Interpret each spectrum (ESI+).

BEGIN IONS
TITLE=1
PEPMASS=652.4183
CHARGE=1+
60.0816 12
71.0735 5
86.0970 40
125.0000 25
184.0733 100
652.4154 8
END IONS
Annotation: Composition C32H63NO10P+; not identified further. Collision energy 27.5.
Peak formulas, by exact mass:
652.4154 C32H63NO10P+ (precursor)
184.0733 C5H15NO4P+
125.0000 C2H6O4P+
86.0970 C5H12N+
60.0816 C3H10N+

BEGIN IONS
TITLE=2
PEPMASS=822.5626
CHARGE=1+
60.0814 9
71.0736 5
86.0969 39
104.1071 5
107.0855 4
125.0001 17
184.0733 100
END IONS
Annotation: C46H81NO9P+; most likely C46H80NO9P as [M+H]+. No structure assigned. Class: Glycerophospholipids. Collision energy 27.5.
Peak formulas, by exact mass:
184.0733 C5H15NO4P+
125.0001 C2H6O4P+
107.0855 C8H11+
104.1071 C5H14NO+
86.0969 C5H12N+
60.0814 C3H10N+

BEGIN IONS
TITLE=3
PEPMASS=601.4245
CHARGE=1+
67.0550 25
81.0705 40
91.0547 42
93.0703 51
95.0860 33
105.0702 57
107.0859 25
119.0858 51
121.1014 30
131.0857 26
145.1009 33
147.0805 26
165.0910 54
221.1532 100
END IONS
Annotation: Composition C40H57O4+; not identified further. Class: Prenol lipids. Collision energy 27.5.
Peak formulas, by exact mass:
221.1532 C14H21O2+
165.0910 C10H13O2+
147.0805 C10H11O+
145.1009 C11H13+
131.0857 C10H11+
121.1014 C9H13+
119.0858 C9H11+
107.0859 C8H11+
105.0702 C8H9+
95.0860 C7H11+
93.0703 C7H9+
91.0547 C7H7+
81.0705 C6H9+
67.0550 C5H7+

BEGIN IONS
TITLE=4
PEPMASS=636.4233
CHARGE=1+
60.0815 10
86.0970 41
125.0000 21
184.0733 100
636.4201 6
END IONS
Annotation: Composition C32H63NO9P+; not identified further. Collision energy 27.5.
Peak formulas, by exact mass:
636.4201 C32H63NO9P+ (precursor)
184.0733 C5H15NO4P+
125.0000 C2H6O4P+
86.0970 C5H12N+
60.0815 C3H10N+

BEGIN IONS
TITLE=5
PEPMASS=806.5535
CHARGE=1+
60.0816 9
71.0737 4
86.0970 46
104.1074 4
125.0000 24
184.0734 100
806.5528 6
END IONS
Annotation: Composition C42H81NO11P+; not identified further. Collision energy 27.5.
Peak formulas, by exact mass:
806.5528 C42H81NO11P+ (precursor)
184.0734 C5H15NO4P+
125.0000 C2H6O4P+
104.1074 C5H14NO+
86.0970 C5H12N+
60.0816 C3H10N+

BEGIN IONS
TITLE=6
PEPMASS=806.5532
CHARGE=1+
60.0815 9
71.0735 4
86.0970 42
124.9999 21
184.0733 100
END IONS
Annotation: Composition C42H81NO11P+; not identified further. Collision energy 27.5.
Peak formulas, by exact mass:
184.0733 C5H15NO4P+
124.9999 C2H6O4P+
86.0970 C5H12N+
60.0815 C3H10N+

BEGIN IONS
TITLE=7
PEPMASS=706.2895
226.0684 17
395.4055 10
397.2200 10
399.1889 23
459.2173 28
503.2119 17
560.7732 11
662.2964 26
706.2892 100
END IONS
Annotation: Unassigned. Collision energy 27.5.

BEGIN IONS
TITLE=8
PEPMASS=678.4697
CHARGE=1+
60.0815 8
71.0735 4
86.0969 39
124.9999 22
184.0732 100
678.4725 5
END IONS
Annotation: Composition C35H69NO9P+; not identified further. Collision energy 27.5.
Peak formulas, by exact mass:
678.4725 C35H69NO9P+ (precursor)
184.0732 C5H15NO4P+
124.9999 C2H6O4P+
86.0969 C5H12N+
60.0815 C3H10N+

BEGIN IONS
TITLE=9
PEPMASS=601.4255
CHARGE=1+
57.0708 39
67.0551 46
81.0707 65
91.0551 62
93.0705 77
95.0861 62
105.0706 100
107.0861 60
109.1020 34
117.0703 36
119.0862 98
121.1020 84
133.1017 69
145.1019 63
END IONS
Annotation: Composition C40H57O4+; not identified further. Collision energy 27.5.
Peak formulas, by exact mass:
145.1019 C11H13+
133.1017 C10H13+
121.1020 C9H13+
119.0862 C9H11+
117.0703 C9H9+
109.1020 C8H13+
107.0861 C8H11+
105.0706 C8H9+
95.0861 C7H11+
93.0705 C7H9+
91.0551 C7H7+
81.0707 C6H9+
67.0551 C5H7+
57.0708 C4H9+

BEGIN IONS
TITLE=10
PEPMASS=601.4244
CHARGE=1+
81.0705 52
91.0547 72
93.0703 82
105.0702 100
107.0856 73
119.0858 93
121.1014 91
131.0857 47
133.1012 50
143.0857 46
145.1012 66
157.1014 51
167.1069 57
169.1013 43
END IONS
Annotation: Composition C40H57O4+; not identified further. Collision energy 27.5.
Peak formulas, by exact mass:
169.1013 C13H13+
167.1069 C10H15O2+
157.1014 C12H13+
145.1012 C11H13+
143.0857 C11H11+
133.1012 C10H13+
131.0857 C10H11+
121.1014 C9H13+
119.0858 C9H11+
107.0856 C8H11+
105.0702 C8H9+
93.0703 C7H9+
91.0547 C7H7+
81.0705 C6H9+

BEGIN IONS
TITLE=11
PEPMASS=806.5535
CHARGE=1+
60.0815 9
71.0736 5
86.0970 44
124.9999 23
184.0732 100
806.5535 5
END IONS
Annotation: Composition C42H81NO11P+; not identified further. Collision energy 27.5.
Peak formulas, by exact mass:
806.5535 C42H81NO11P+ (precursor)
184.0732 C5H15NO4P+
124.9999 C2H6O4P+
86.0970 C5H12N+
60.0815 C3H10N+

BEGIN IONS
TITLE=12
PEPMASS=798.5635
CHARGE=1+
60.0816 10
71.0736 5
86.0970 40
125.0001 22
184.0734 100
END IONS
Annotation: [M+H]+ of PC 36:4;O, C44H80NO9P. Collision energy 27.5.
Peak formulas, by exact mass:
184.0734 C5H15NO4P+
125.0001 C2H6O4P+
86.0970 C5H12N+
60.0816 C3H10N+

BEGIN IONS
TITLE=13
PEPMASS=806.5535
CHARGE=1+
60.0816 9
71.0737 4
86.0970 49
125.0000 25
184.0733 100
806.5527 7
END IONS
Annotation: Composition C42H81NO11P+; not identified further. Collision energy 27.5.
Peak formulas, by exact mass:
806.5527 C42H81NO11P+ (precursor)
184.0733 C5H15NO4P+
125.0000 C2H6O4P+
86.0970 C5H12N+
60.0816 C3H10N+

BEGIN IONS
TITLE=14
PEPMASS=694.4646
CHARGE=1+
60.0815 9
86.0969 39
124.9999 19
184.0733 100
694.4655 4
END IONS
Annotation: [M]+ of PC 27:1;O2, C35H69NO10P. Collision energy 27.5.
Peak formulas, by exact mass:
694.4655 C35H69NO10P+ (precursor)
184.0733 C5H15NO4P+
124.9999 C2H6O4P+
86.0969 C5H12N+
60.0815 C3H10N+

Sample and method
Organism listed for the study: Physcomitrium patens
Instrument: Q Exactive
Project: Reference metabolome of Physcomitrium patens, several tissues, redundant spectra removed
